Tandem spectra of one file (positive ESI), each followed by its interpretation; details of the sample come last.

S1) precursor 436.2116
65.994 / 0.07, 69.070 / 0.56 "C5H9+", 84.045 / 0.10 "C4H6NO+", 112.040 / 0.07 "C5H6NO2+", 130.050 / 0.60 "C5H8NO3+", 143.089 / 0.12 "C8H15S+", 144.011 / 0.14 "C5H6NO2S+", 159.084 / 0.09 "C8H15OS+", 161.100 / 0.14 "C8H17OS+", 162.022 / 1.00 "C5H8NO3S+", 169.105 / 0.10 "C10H17S+", 184.154 / 0.07, 187.115 / 0.15 "C10H19OS+", 272.132 / 0.31 "C13H22NO3S+", 290.140 / 0.20, 307.169 / 0.12 "C13H27N2O4S+", 361.181 / 0.11, 418.338 / 0.08
Interpretation: Ion C18H34N3O7S+, likely [M+H]+ of C18H33N3O7S; structure open. Class: Carboxylic acids and derivatives. Confidence 0.97. tR 3.2 min.

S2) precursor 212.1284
84.960 / 0.04, 99.987 / 0.03, 119.139 / 0.03, 124.076 / 0.18 "C7H10NO+ (C4H8O2 lost)", 166.123 / 1.00 "C10H16NO+ (CH2O2 lost)", 188.922 / 0.04, 212.128 / 0.34 "precursor"
Interpretation: The ion is C11H18NO3+. Confidence 0.91. tR 3.3 min.

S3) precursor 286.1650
60.081 / 0.06 "C3H10N+", 71.086 / 0.18 "C5H11+", 85.029 / 1.00 "C4H5O2+", 97.101 / 0.04 "C7H13+", 99.080 / 0.25 "C6H11O+", 102.055 / 0.24 "C4H8NO2+", 128.034 / 0.04, 129.860 / 0.04, 154.050 / 0.37 "C7H8NO3+", 170.082 / 0.05 "C8H12NO3+", 172.060 / 0.06 "C7H10NO4+", 176.792 / 0.04, 193.123 / 0.07 "C12H17O2+ (C2H7NO3 lost)", 200.128 / 0.49 "C10H18NO3+ (C4H6O2 lost)", 211.134 / 0.12 "C12H19O3+ (C2H5NO2 lost)", 227.128 / 0.05 "C12H19O4+ (C2H5NO lost)", 268.155 / 0.16 "C14H22NO4+ (H2O lost)", 286.165 / 0.45 "precursor"
Interpretation: [M+H]+ of CAR 7:2;O, C14H23NO5 (rule-based lipid annotation). tR 3.5 min.

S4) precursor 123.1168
55.055 / 0.03, 57.070 / 0.07 "C4H9+ (C5H6 lost)", 67.055 / 0.11 "C5H7+ (C4H8 lost)", 69.070 / 0.02, 72.937 / 0.01, 79.018 / 0.02, 79.054 / 0.06 "C6H7+ (C3H8 lost)", 81.070 / 1.00 "C6H9+ (C3H6 lost)", 82.014 / 0.01, 82.073 / 0.03, 95.049 / 0.01, 95.086 / 0.18 "C7H11+ (C2H4 lost)", 100.024 / 0.04, 121.101 / 0.02, 123.117 / 0.65 "precursor"
Interpretation: The ion is C9H15+. Confidence 1.00. tR 3.9 min.

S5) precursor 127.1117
57.935 / 0.02, 67.055 / 0.24 "C5H7+ (C3H8O lost)", 69.070 / 0.31 "C5H9+ (C3H6O lost)", 71.049 / 0.08 "C4H7O+ (C4H8 lost)", 81.070 / 0.05 "C6H9+ (C2H6O lost)", 84.960 / 0.06, 85.963 / 0.03, 109.101 / 1.00 "C8H13+ (H2O lost)", 110.104 / 0.05, 116.972 / 0.02, 127.112 / 0.04 "precursor"
Interpretation: The ion is C8H15O+. Confidence 1.00. tR 3.9 min.

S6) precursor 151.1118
57.070 / 0.02 "C4H9+ (C6H6O lost)", 67.055 / 0.05 "C5H7+ (C5H8O lost)", 70.991 / 0.02, 81.034 / 0.09 "C5H5O+ (C5H10 lost)", 81.070 / 0.05 "C6H9+ (C4H6O lost)", 93.070 / 0.02 "C7H9+ (C3H6O lost)", 95.049 / 0.28 "C6H7O+ (C4H8 lost)", 95.086 / 0.05 "C7H11+ (C3H4O lost)", 100.024 / 0.05, 101.008 / 0.02, 105.004 / 0.02, 105.070 / 0.04 "C8H9+ (C2H6O lost)", 109.065 / 0.03 "C7H9O+ (C3H6 lost)", 109.101 / 0.03 "C8H13+ (C2H2O lost)", 110.009 / 0.02, 128.019 / 0.14, 146.973 / 0.03, 151.112 / 1.00 "precursor"
Interpretation: The ion is C10H15O+. Confidence 0.98. tR 4.0 min.
Possible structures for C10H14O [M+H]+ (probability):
  0.08 Cuminyl alcohol, CC(C)c1ccc(CO)cc1
  0.06 Adamantanone, O=C1C2CC3CC(C2)CC1C3
  0.86 other

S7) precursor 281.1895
79.054 / 0.04 "C6H7+", 91.054 / 0.03 "C7H7+", 131.086 / 0.07 "C10H11+", 143.086 / 0.07 "C11H11+", 155.086 / 0.08 "C12H11+", 169.102 / 0.12 "C13H13+", 183.081 / 0.11 "C13H11O+ (C7H14 lost)", 183.117 / 0.11 "C14H15+ (C6H10O lost)", 193.101 / 0.08 "C15H13+ (C5H12O lost)", 197.096 / 0.17 "C14H13O+ (C6H12 lost)", 197.134 / 0.10 "C15H17+ (C5H8O lost)", 207.116 / 0.09 "C16H15+ (C4H10O lost)", 211.112 / 0.26 "C15H15O+ (C5H10 lost)", 225.128 / 0.14 "C16H17O+ (C4H8 lost)", 237.164 / 0.08 "C18H21+ (C2H4O lost)", 253.195 / 0.04 "C19H25+ (CO lost)", 263.180 / 0.14 "C20H23+ (H2O lost)", 281.190 / 1.00 "precursor"
Interpretation: The ion is C20H25O+. Confidence 0.97. tR 4.5 min.

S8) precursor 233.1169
69.034 / 0.04, 83.049 / 0.03, 84.960 / 0.19, 117.070 / 0.03, 121.029 / 0.17 "C7H5O2+", 131.086 / 0.02, 133.066 / 0.03, 149.060 / 1.00 "C9H9O2+ (C5H8O lost)", 150.063 / 0.02, 158.928 / 0.07, 177.092 / 0.03, 178.095 / 0.02, 186.923 / 0.03, 204.934 / 0.08, 205.122 / 0.52 "C13H17O2+ (CO lost)", 206.126 / 0.04, 210.951 / 0.06, 233.117 / 0.17 "precursor"
Interpretation: The ion is C14H17O3+. Class: Organooxygen compounds. Confidence 1.00. tR 4.6 min.

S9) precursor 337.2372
81.070 / 0.20 "C6H9+", 91.054 / 0.20 "C7H7+", 105.070 / 0.26 "C8H9+", 119.086 / 0.50 "C9H11+", 133.101 / 0.37 "C10H13+", 145.101 / 0.17 "C11H13+", 147.117 / 0.41 "C11H15+", 157.101 / 0.20 "C12H13+", 161.133 / 0.69 "C12H17+", 171.117 / 0.30 "C13H15+", 175.112 / 0.20 "C12H15O+", 185.133 / 0.18 "C14H17+", 201.163 / 0.15 "C15H21+", 203.180 / 0.72 "C15H23+", 217.195 / 0.36 "C16H25+", 227.180 / 0.68 "C17H23+", 245.190 / 1.00 "C17H25O+ (C3H8O3 lost)", 337.236 / 0.48 "precursor"
Interpretation: The ion is C20H33O4+. Confidence 1.00. tR 5.4 min.

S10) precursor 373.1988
80.052 / 0.01, 91.054 / 0.02, 120.951 / 0.01, 173.961 / 0.01, 245.115 / 0.41 "C13H18NaO3+", 246.119 / 0.02, 263.150 / 0.02, 373.199 / 1.00 "precursor"
Interpretation: The ion is C20H30NaO5+. Confidence 0.94. tR 5.5 min.
Possible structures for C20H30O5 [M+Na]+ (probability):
  0.16 O=C1OC(CO)(COC(=O)C2CCCCC2)CC1=CC1CCCCC1
  0.84 other

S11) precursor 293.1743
67.055 / 0.30 "C5H7+", 79.054 / 0.33 "C6H7+", 91.054 / 0.75 "C7H7+", 93.070 / 0.79 "C7H9+", 95.086 / 0.26 "C7H11+", 105.070 / 0.31 "C8H9+", 107.086 / 0.32 "C8H11+", 117.070 / 0.32 "C9H9+", 119.086 / 0.29 "C9H11+", 121.065 / 0.27 "C8H9O+", 121.101 / 0.55 "C9H13+", 131.086 / 0.93 "C10H11+", 135.081 / 0.54 "C9H11O+", 159.117 / 0.32 "C12H15+", 173.133 / 0.77 "C13H17+", 183.117 / 0.62 "C14H15+", 201.126 / 0.37, 293.174 / 1.00 "precursor"
Interpretation: The ion is C17H25O4+. Confidence 0.99. tR 5.5 min.

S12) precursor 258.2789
57.070 / 0.03 "C4H9+", 58.065 / 0.03 "C3H8N+", 62.061 / 0.04 "C2H8NO+", 65.975 / 0.02, 104.107 / 0.13 "C5H14NO+", 240.269 / 0.03 "C16H34N+ (H2O lost)", 258.279 / 1.00 "precursor"
Interpretation: The ion is C16H36NO+. Confidence 0.91. tR 5.7 min.

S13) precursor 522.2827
55.055 / 0.04 "C4H7+", 67.055 / 0.07 "C5H7+", 69.070 / 0.06 "C5H9+", 81.070 / 0.17 "C6H9+", 86.097 / 0.08 "C5H12N+", 93.070 / 0.05 "C7H9+", 95.086 / 0.09 "C7H11+", 104.107 / 0.20 "C5H14NO+", 109.101 / 0.09 "C8H13+", 119.085 / 0.05 "C9H11+", 184.074 / 0.23 "C5H15NO4P+", 337.274 / 1.00 "C21H37O3+"
Interpretation: Ion C24H45NO9P+, likely [M+H]+ of C24H44NO9P; structure open. Class: Glycerophospholipids. Confidence 0.93. tR 5.8 min.

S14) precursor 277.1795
67.055 / 0.06 "C5H7+", 79.055 / 0.04 "C6H7+", 83.050 / 0.03, 93.070 / 0.03, 97.065 / 0.10 "C6H9O+", 105.070 / 0.04 "C8H9+", 109.101 / 0.03, 111.044 / 0.21 "C6H7O2+", 125.060 / 1.00 "C7H9O2+", 126.063 / 0.03, 143.070 / 0.16 "C7H11O3+", 147.080 / 0.04 "C10H11O+", 147.117 / 0.03, 153.055 / 0.40 "C8H9O3+", 165.127 / 0.05 "C11H17O+", 231.175 / 0.04, 259.169 / 0.09 "C17H23O2+ (H2O lost)", 277.180 / 0.12 "precursor"
Interpretation: The ion is C17H25O3+. Confidence 0.98. tR 5.9 min.

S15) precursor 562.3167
57.046 / 0.06, 76.022 / 1.00 "C2H6NS+", 85.071 / 0.06, 116.017 / 0.09 "C4H6NOS+", 162.022 / 0.46 "C5H8NO3S+", 179.048 / 0.58, 184.074 / 0.06, 330.245 / 0.13 "C18H36NO2S+", 415.261 / 0.50
Interpretation: 3-hydroxyhexadecanoyl glutathione, CCCCCCCCCCCCCC(O)CC(=O)NC(CCC(=O)NC(CS)C(=O)NCC(=O)O)C(=O)O or a close isomer (C26H47N3O8S, [M+H]+). Confidence 0.96. tR 5.9 min.

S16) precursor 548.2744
67.055 / 0.08 "C5H7+", 79.054 / 0.08 "C6H7+", 91.054 / 0.08 "C7H7+", 93.070 / 0.10 "C7H9+", 104.107 / 0.07 "C5H14NO+", 105.070 / 0.08 "C8H9+", 119.086 / 0.07 "C9H11+", 120.966 / 0.31, 145.998 / 0.10 "C2H6NNaO3P+", 176.992 / 0.09 "C3H7NaO5P+", 184.074 / 0.08, 195.003 / 0.17 "C3H9NaO6P+", 407.256 / 0.10 "C25H36NaO3+", 425.269 / 0.09, 487.226 / 0.27, 505.233 / 1.00 "C25H39NaO7P+ (C2H5N lost)", 506.232 / 0.14, 548.276 / 0.12 "precursor"
Interpretation: The ion is C27H44NNaO7P+. Confidence 0.96. tR 6.0 min.

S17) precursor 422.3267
55.925 / 0.05, 60.081 / 0.14 "C3H10N+", 67.055 / 0.08 "C5H7+", 81.070 / 0.25 "C6H9+", 85.029 / 1.00 "C4H5O2+", 93.070 / 0.07 "C7H9+", 95.086 / 0.28 "C7H11+", 184.074 / 0.11 "C9H12O4+•", 235.823 / 0.06, 300.883 / 0.06, 317.892 / 0.07, 422.329 / 0.54 "precursor"
Interpretation: The ion is C25H44NO4+. Confidence 1.00. tR 6.2 min.

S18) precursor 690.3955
64.063 / 0.04, 86.097 / 0.46 "C5H12N+", 104.107 / 0.13 "C5H14NO+", 137.937 / 0.03, 146.982 / 0.08 "C2H5NaO4P+", 160.084 / 0.03, 184.073 / 1.00, 193.224 / 0.03, 302.952 / 0.03, 313.275 / 0.06 "C19H37O3+", 507.328 / 0.23, 631.318 / 0.06
Interpretation: The ion is C32H62NNaO11P+. Confidence 0.97. tR 6.2 min.

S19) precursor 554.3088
57.034 / 0.06 "C3H5O+", 57.070 / 0.21 "C4H9+", 71.086 / 0.21 "C5H11+", 81.070 / 0.17 "C6H9+", 83.086 / 0.07 "C6H11+", 85.101 / 0.11 "C6H13+", 95.086 / 0.22 "C7H11+", 97.102 / 0.06 "C7H13+", 101.023 / 0.22 "C4H5O3+", 120.967 / 0.06, 142.026 / 0.52 "C2H9NO4P+", 162.066 / 0.05, 175.060 / 0.27 "C7H11O5+", 184.074 / 0.11 "C5H15NO4P+", 239.237 / 0.05 "C16H31O+", 283.265 / 0.05, 313.273 / 0.51 "C19H37O3+", 413.290 / 1.00 "C23H41O6+"
Interpretation: The ion is C25H49NO10P+. Confidence 1.00. tR 6.4 min.

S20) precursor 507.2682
57.070 / 0.13 "C4H9+", 69.070 / 0.03, 71.086 / 0.12 "C5H11+", 81.070 / 0.05 "C6H9+", 83.086 / 0.04 "C6H11+", 85.101 / 0.07 "C6H13+", 88.039 / 0.06, 95.086 / 0.06 "C7H11+", 109.101 / 0.06 "C8H13+", 176.993 / 0.56 "C3H7NaO5P+", 195.003 / 1.00 "C3H9NaO6P+", 269.040 / 0.08 "C6H15NaO8P+", 313.274 / 0.58 "C19H37O3+", 314.277 / 0.05, 353.267 / 0.03, 415.223 / 0.10 "C19H37NaO6P+ (C3H8O3 lost)", 489.259 / 0.03, 507.270 / 0.54 "precursor"
Interpretation: Lipid LPG 16:0 (C22H45O9P, [M+Na]+); chains and positions are not fixed. Confidence 0.92. tR 6.4 min.

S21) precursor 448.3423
57.070 / 0.08 "C4H9+", 60.081 / 0.24 "C3H10N+", 67.055 / 0.15 "C5H7+", 69.070 / 0.09 "C5H9+", 71.086 / 0.08 "C5H11+", 81.070 / 0.21 "C6H9+", 85.029 / 1.00 "C4H5O2+", 93.070 / 0.12 "C7H9+", 95.086 / 0.20 "C7H11+", 98.984 / 0.10, 107.086 / 0.08 "C8H11+", 109.101 / 0.10 "C8H13+", 121.101 / 0.09 "C9H13+", 137.000 / 0.23, 144.102 / 0.07 "C7H14NO2+", 155.010 / 0.27, 313.274 / 0.17 "C19H37O3+", 448.342 / 0.73 "precursor"
Interpretation: The ion is C27H46NO4+. Confidence 1.00. tR 6.5 min.

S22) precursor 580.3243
60.081 / 0.02, 69.070 / 0.04 "C5H9+", 81.070 / 0.06 "C6H9+", 83.086 / 0.02, 86.096 / 0.14 "C5H12N+", 95.085 / 0.06 "C7H11+", 97.101 / 0.02, 101.023 / 0.04 "C4H5O3+", 104.107 / 0.02, 109.101 / 0.02, 125.000 / 0.06 "C2H6O4P+", 142.026 / 0.12 "C2H9NO4P+", 175.060 / 0.05 "C7H11O5+", 184.073 / 1.00 "C5H15NO4P+", 185.077 / 0.02, 339.289 / 0.11 "C21H39O3+", 439.305 / 0.20 "C25H43O6+", 440.309 / 0.02
Interpretation: The ion is C27H51NO10P+. Confidence 0.99. tR 6.5 min.

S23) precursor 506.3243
62.061 / 0.23 "C2H8NO+", 81.070 / 0.06 "C6H9+", 86.097 / 0.42 "C5H12N+", 88.040 / 0.07 "C3H6NO2+", 95.086 / 0.12 "C7H11+", 104.107 / 1.00 "C5H14NO+", 125.000 / 0.23 "C2H6O4P+", 176.992 / 0.10, 180.191 / 0.06, 181.026 / 0.07 "C5H10O5P+", 184.073 / 0.48 "C5H15NO4P+", 195.003 / 0.09, 298.849 / 0.05, 313.272 / 0.06, 365.305 / 0.35 "C23H41O3+"
Interpretation: The ion is C25H49NO7P+. Confidence 1.00. tR 6.5 min.

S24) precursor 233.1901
81.070 / 0.06 "C6H9+", 84.960 / 0.22, 91.055 / 0.06 "C7H7+", 93.070 / 0.05 "C7H9+", 107.086 / 0.05 "C8H11+", 117.070 / 0.04 "C9H9+", 119.086 / 0.07 "C9H11+", 131.086 / 0.13 "C10H11+", 133.101 / 0.04 "C10H13+", 135.025 / 0.04, 145.101 / 0.05 "C11H13+ (C5H12O lost)", 159.117 / 0.07 "C12H15+ (C4H10O lost)", 173.132 / 0.26 "C13H17+ (C3H8O lost)", 176.902 / 0.04, 198.108 / 0.05, 215.143 / 0.05, 217.159 / 0.08 "C15H21O+ (CH4 lost)", 233.190 / 1.00 "precursor"
Interpretation: The ion is C16H25O+. Confidence 1.00. tR 6.6 min.

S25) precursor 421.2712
55.055 / 0.01, 57.070 / 0.20 "C4H9+", 67.055 / 0.05 "C5H7+", 69.070 / 0.06 "C5H9+", 71.086 / 0.17 "C5H11+", 81.070 / 0.12 "C6H9+", 83.086 / 0.06 "C6H11+", 85.101 / 0.12 "C6H13+", 95.086 / 0.16 "C7H11+", 97.101 / 0.09 "C7H13+", 98.984 / 0.23 "C2H4KO2+", 109.101 / 0.11 "C8H13+", 111.117 / 0.04 "C8H15+", 123.117 / 0.05 "C9H15+", 137.133 / 0.01, 155.011 / 1.00 "C5H8KO3+", 156.014 / 0.01, 267.269 / 0.03
Interpretation: The ion is C23H42KO4+. Another ion of the same compound would help confirm this. Confidence 0.90. tR 6.8 min.

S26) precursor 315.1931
57.070 / 0.10 "C4H9+", 81.070 / 0.09 "C6H9+", 83.086 / 0.03 "C6H11+", 117.070 / 0.17 "C9H9+", 129.070 / 0.04 "C10H9+", 131.086 / 0.14 "C10H11+", 143.086 / 0.04 "C11H11+", 145.102 / 0.05 "C11H13+", 157.102 / 0.05 "C12H13+", 169.101 / 0.03 "C13H13+", 171.117 / 0.04 "C13H15+", 185.096 / 0.04, 185.133 / 0.05 "C14H17+", 199.111 / 0.05, 241.195 / 0.11 "C18H25+ (H3NaO3 lost)", 265.195 / 0.04, 283.206 / 0.13, 315.193 / 1.00 "precursor"
Interpretation: The ion is C18H28NaO3+. Another ion of the same compound would help confirm this. Confidence 0.98. tR 6.9 min.

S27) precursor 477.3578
57.070 / 0.27 "C4H9+", 67.055 / 0.08 "C5H7+", 69.070 / 0.04 "C5H9+", 71.086 / 0.23 "C5H11+", 79.054 / 0.33 "C6H7+", 81.034 / 0.17 "C5H5O+", 81.070 / 0.18 "C6H9+", 83.086 / 0.10 "C6H11+", 85.101 / 0.14 "C6H13+", 86.097 / 0.14, 91.055 / 0.04 "C7H7+", 95.086 / 0.14 "C7H11+", 97.101 / 0.10 "C7H13+", 109.065 / 0.20 "C7H9O+", 109.101 / 0.13 "C8H13+", 137.060 / 1.00 "C8H9O2+", 341.305 / 0.08 "C21H41O3+", 477.359 / 0.26 "precursor"
Interpretation: Formula only (level 4): ion C29H49O5+; adduct uncertain. tR 7.0 min.

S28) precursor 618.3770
57.070 / 0.11 "C4H9+", 67.055 / 0.06 "C5H7+", 71.086 / 0.14 "C5H11+", 79.055 / 0.32 "C6H7+", 81.034 / 0.08 "C5H5O+", 81.070 / 0.11 "C6H9+", 91.054 / 0.06 "C7H7+", 95.086 / 0.09 "C7H11+", 109.065 / 0.11 "C7H9O+", 109.101 / 0.06 "C8H13+", 137.060 / 1.00 "C8H9O2+", 180.102 / 0.06 "C10H14NO2+", 184.074 / 0.30 "C5H15NO4P+", 302.193 / 0.06, 341.306 / 0.24 "C21H41O3+", 477.357 / 0.79 "C29H49O5+", 478.361 / 0.11
Interpretation: The ion is C31H57NO9P+. Confidence 0.91. tR 7.1 min.

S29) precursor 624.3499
57.070 / 0.23 "C4H9+", 69.070 / 0.09 "C5H9+", 71.050 / 0.66 "C4H7O+", 71.086 / 0.22 "C5H11+", 81.070 / 0.14 "C6H9+", 83.086 / 0.09 "C6H11+", 85.101 / 0.17 "C6H13+", 95.086 / 0.21 "C7H11+", 97.101 / 0.12 "C7H13+", 99.044 / 0.48 "C5H7O2+", 109.101 / 0.12 "C8H13+", 143.070 / 0.13 "C7H11O3+", 173.081 / 0.11 "C8H13O4+", 341.305 / 0.08 "C21H41O3+", 395.316 / 0.09 "C24H43O4+", 439.342 / 1.00 "C26H47O5+", 440.346 / 0.18, 483.368 / 0.17 "C28H51O6+"
Interpretation: The ion is C29H55NO11P+. Confidence 0.98. tR 7.1 min.

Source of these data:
Source: Mus musculus
Instrument: Q Exactive
Study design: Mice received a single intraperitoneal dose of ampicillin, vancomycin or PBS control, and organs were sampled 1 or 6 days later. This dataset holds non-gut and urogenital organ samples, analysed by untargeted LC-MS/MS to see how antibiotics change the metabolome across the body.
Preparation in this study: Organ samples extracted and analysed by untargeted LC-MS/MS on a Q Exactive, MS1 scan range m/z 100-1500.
Sex: female
Title: ABX 3D Mouse Plates 22-28
Accession: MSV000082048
